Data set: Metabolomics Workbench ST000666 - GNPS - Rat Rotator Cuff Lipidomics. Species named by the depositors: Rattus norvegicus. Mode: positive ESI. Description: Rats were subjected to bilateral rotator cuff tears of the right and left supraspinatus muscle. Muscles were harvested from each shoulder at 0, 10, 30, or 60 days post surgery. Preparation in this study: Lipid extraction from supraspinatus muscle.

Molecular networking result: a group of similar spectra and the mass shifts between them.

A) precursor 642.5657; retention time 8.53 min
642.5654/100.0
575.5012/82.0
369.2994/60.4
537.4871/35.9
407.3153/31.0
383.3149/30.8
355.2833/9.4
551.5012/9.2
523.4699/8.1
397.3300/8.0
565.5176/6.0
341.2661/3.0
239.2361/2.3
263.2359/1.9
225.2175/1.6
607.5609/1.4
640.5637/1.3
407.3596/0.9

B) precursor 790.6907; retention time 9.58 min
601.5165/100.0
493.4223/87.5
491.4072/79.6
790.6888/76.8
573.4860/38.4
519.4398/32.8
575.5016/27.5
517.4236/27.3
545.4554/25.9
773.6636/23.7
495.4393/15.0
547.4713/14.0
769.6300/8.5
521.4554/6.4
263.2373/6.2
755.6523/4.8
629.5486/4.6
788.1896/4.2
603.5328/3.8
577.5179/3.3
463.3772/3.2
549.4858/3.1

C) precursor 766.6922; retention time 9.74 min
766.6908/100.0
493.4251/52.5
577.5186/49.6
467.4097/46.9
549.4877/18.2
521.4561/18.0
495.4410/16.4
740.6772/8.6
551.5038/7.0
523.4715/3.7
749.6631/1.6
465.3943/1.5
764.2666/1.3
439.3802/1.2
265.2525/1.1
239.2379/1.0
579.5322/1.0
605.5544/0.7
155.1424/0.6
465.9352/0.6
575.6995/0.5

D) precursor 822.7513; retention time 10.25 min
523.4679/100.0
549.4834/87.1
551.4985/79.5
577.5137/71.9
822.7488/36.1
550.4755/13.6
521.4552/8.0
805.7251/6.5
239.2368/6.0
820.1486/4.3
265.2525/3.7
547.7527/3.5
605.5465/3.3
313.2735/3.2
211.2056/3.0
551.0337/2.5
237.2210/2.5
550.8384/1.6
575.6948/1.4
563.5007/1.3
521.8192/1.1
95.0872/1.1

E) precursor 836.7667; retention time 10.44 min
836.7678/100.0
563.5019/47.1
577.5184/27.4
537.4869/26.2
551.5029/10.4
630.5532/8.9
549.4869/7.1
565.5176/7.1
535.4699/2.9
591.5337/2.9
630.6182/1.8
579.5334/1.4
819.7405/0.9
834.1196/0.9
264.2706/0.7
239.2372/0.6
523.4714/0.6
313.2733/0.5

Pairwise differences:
E vs C: delta m/z 70.0745, +C5H10
E vs A: delta m/z 194.2009, +C14H26
B vs C: delta m/z 23.9985, +C2
D vs C: delta m/z 56.0591, +C4H8

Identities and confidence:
E: Level 3: TG 49:1 | C52H98O6 | [M+NH4]+.
C: Lipid: TG 44:1 (C47H88O6, [M+NH4]+).
A: Ion formula C38H76NO6+; adduct and structure open. Likely class: Glycerolipids. Estimated probability 1.00.
B: [M+NH4]+ of TG 46:3, C49H88O6 (rule-based lipid annotation).
D: Level 3: TG 48:1 | C51H96O6 | [M+NH4]+. Sum composition; the individual chains are not resolved.
